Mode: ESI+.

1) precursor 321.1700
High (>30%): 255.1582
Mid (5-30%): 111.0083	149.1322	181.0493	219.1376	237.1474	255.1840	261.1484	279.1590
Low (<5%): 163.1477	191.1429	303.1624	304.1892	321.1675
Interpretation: C18H25O5+; most likely C18H24O5 as [M+H]+. No structure assigned. Observed at 47.2 min.
Chance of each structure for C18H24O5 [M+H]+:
CCCCCCCC1=C(c2cc(O)cc(=O)o2)C(=O)CC(O)C1 (in silico) (0.15)
none of these (0.85)

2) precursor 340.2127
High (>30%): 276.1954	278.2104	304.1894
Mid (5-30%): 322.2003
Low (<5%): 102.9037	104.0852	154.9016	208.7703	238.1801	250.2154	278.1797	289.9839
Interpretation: C18H30NO5+; most likely C18H29NO5 as [M+H]+. No structure assigned. Observed at 47.2 min.

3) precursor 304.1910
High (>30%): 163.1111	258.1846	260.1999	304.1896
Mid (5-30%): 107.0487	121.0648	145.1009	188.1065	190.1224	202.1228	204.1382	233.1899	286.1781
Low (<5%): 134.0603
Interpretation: Composition C18H26NO3+; not identified further. Observed at 47.2 min.

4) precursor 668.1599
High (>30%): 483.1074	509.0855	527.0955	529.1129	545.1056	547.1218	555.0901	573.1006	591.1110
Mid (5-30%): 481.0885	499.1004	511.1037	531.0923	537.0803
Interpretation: C32H30NO15+; most likely C32H26O15 as [M+NH4]+. No structure assigned. Observed at 47.8 min.

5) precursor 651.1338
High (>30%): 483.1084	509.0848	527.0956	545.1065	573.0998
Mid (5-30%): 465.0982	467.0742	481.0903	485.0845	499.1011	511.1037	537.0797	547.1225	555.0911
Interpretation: C32H27O15+; most likely C32H26O15 as [M+H]+. No structure assigned. Observed at 47.9 min.

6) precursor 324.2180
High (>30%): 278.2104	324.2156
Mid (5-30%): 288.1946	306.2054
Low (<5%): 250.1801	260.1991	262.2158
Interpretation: Composition C18H30NO4+; not identified further. Observed at 48.0 min.

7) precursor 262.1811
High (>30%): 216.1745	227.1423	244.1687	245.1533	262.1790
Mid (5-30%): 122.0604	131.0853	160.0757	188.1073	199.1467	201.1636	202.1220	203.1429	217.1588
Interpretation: Composition C16H24NO2+; not identified further. Observed at 48.1 min.

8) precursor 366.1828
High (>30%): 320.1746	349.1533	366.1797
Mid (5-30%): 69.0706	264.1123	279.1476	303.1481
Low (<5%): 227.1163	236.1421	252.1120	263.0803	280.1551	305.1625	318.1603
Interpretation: C21H24N3O3+; most likely C21H23N3O3 as [M+H]+. No structure assigned. Observed at 48.3 min.

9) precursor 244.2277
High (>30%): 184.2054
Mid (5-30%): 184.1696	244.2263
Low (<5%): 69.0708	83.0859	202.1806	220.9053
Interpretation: C14H30NO2+; most likely C14H29NO2 as [M+H]+. No structure assigned. Observed at 48.4 min.
Chance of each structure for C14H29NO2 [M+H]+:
3-aminotetradecanoic acid, CCCCCCCCCCCC(N)CC(=O)O (0.08)
Clavaminol f, CCCCCCCCCC(OC(C)=O)C(C)N (0.03)
none of these (0.89)

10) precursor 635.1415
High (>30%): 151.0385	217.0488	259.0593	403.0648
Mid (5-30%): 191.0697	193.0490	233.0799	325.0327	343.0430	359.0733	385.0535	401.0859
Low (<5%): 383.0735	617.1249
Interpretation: C32H27O14+; most likely C32H26O14 as [M+H]+. No structure assigned. Observed at 48.4 min.

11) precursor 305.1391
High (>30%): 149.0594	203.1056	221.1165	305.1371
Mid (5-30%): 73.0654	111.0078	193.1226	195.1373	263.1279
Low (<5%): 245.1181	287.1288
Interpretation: C17H21O5+; most likely C17H20O5 as [M+H]+. No structure assigned. Observed at 48.6 min.

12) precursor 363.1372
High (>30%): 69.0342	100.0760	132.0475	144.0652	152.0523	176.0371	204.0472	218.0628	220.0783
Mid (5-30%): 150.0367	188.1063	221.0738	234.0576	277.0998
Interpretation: C18H23N2O4S+; most likely C18H22N2O4S as [M+H]+. No structure assigned. Observed at 49.3 min.

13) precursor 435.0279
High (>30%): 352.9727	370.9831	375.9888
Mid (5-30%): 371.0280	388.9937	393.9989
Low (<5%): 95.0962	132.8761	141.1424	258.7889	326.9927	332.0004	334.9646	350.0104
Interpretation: Unknown. Observed at 49.4 min.

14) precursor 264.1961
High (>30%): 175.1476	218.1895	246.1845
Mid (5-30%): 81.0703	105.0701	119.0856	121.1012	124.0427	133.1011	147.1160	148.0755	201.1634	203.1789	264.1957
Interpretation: C16H26NO2+; most likely C16H25NO2 as [M+H]+. No structure assigned. Observed at 49.5 min.

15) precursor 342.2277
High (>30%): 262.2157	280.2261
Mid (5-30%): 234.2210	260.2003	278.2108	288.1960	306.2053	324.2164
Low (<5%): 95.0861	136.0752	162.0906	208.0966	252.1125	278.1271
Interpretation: C18H32NO5+; most likely C18H31NO5 as [M+H]+. No structure assigned. Observed at 49.5 min.

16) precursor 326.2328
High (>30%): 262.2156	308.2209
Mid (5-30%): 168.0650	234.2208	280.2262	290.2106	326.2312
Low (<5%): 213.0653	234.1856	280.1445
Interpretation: C18H32NO4+; most likely C18H31NO4 as [M+H]+. No structure assigned. Observed at 49.6 min.

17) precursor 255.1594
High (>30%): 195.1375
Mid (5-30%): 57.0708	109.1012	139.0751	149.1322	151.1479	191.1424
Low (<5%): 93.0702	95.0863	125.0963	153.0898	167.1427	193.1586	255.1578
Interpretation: C14H23O4+; most likely C14H22O4 as [M+H]+. No structure assigned. Observed at 49.6 min.

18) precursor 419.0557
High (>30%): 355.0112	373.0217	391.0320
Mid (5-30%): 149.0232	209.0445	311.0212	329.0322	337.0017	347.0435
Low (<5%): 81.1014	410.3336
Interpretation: Unassigned. Observed at 49.6 min.

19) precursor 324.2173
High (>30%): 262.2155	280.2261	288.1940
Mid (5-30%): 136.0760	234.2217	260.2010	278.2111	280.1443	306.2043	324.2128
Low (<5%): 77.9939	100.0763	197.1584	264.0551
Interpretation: C18H30NO4+; most likely C18H29NO4 as [M+H]+. No structure assigned. Observed at 49.7 min.

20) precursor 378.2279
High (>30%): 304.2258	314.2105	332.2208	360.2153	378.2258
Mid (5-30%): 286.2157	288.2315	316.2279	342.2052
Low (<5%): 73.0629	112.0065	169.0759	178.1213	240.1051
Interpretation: C21H32NO5+; most likely C21H31NO5 as [M+H]+. No structure assigned. Observed at 50.0 min.

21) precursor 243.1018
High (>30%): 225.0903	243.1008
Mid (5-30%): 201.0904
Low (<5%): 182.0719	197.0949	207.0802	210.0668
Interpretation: C15H15O3+; most likely C15H14O3 as [M+H]+. No structure assigned. Observed at 50.5 min.

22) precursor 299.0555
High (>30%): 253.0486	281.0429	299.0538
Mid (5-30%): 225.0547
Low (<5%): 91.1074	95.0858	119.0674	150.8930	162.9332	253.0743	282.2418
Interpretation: C16H11O6+; most likely C16H10O6 as [M+H]+. No structure assigned. Observed at 50.9 min.
Chance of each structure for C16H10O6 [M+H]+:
Cc1c(O)c(C(=O)O)cc2c1C(=O)c1c(O)cccc1C2=O (0.42)
2-(1,4-dihydroxy-9,10-dioxoanthracen-2-yl)acetic acid, O=C(O)Cc1cc(O)c2c(c1O)C(=O)c1ccccc1C2=O (0.05)
none of these (0.53)

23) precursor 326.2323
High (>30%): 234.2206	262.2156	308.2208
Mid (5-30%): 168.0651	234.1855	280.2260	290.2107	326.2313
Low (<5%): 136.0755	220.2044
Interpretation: C18H32NO4+; most likely C18H31NO4 as [M+H]+. No structure assigned. Observed at 51.1 min.

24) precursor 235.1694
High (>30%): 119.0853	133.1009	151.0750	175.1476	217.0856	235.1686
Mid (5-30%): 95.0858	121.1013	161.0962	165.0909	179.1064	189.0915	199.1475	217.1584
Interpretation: Composition C15H23O2+; not identified further. Observed at 51.2 min.

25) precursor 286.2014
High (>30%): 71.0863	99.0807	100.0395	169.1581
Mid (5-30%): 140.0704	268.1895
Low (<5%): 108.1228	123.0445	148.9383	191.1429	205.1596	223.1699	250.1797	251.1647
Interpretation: Composition C15H28NO4+; not identified further. Observed at 51.3 min.

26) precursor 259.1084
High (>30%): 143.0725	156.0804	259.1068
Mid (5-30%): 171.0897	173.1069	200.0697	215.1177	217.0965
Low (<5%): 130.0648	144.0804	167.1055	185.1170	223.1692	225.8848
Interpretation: C14H15N2O3+; most likely C14H14N2O3 as [M+H]+. No structure assigned. Likely class: Carboxylic acids and derivatives. Observed at 51.8 min.
Chance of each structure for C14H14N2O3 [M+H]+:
2-acetamido-3-quinolin-6-ylpropanoic acid, CC(=O)NC(Cc1ccc2ncccc2c1)C(=O)O (0.13)
2-acetamido-3-quinolin-3-ylpropanoic acid, CC(=O)NC(Cc1cnc2ccccc2c1)C(=O)O (0.06)
none of these (0.81)

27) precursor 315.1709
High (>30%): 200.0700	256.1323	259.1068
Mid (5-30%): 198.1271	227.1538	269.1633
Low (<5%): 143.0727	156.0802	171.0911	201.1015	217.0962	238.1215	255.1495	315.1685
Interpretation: C18H23N2O3+; most likely C18H22N2O3 as [M+H]+. No structure assigned. Observed at 51.8 min.
Chance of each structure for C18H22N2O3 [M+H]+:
CC(=O)NC(Cc1c[nH]c2c(CC=C(C)C)cccc12)C(=O)O (in silico) (0.06)
CC(=O)NC(Cc1c[nH]c2cc(CC=C(C)C)ccc12)C(=O)O (0.05)
none of these (0.89)

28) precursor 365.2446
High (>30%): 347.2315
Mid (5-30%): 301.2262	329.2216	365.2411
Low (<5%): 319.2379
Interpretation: C20H33N2O4+; most likely C20H32N2O4 as [M+H]+. No structure assigned. Observed at 52.1 min.
Chance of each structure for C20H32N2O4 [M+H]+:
O=C(O)C1CC(C2CC(C(=O)O)C3CCCCC3N2)NC2CCCCC21 (0.07)
O=C(O)CCCCCCCCCCCCCC(=O)Nc1ncccc1O (in silico) (0.04)
none of these (0.89)

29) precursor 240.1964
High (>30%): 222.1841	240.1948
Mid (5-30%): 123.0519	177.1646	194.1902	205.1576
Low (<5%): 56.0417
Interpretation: C14H26NO2+; most likely C14H25NO2 as [M+H]+. No structure assigned. Observed at 52.2 min.

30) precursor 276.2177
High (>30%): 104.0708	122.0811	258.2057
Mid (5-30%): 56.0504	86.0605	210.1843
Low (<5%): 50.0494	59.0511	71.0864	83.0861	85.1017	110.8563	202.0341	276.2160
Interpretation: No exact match. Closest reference: Thr-C10:0, CCCCCCCCCC(=O)NC(C(=O)O)C(C)O ([M+H]+ 274.2013), shifted by +2.0157 (+H2). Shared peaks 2, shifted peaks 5. So [M+H]+ of C14H29NO4. The formula is firmer than the structure. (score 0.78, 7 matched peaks). Observed at 52.4 min.

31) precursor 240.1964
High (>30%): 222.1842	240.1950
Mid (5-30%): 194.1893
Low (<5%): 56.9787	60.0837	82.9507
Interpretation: Composition C14H26NO2+; not identified further. Observed at 52.6 min.

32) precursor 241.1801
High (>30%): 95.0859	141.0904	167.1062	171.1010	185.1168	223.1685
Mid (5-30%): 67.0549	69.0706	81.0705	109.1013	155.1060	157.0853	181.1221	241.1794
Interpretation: Composition C14H25O3+; not identified further. Observed at 52.8 min.

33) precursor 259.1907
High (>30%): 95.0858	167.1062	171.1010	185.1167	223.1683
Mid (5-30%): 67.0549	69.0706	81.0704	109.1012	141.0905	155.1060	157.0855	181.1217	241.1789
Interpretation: C14H27O4+; most likely C14H26O4 as [M+H]+. No structure assigned. Observed at 52.8 min.

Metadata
Species: Streptomyces coelicolor
Instrument: Diones UltiMate 3000
Study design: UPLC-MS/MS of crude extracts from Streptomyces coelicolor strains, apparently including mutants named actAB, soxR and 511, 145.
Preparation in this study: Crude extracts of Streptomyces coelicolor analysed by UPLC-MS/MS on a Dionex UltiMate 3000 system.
Data set: Streptomyces data August 2019
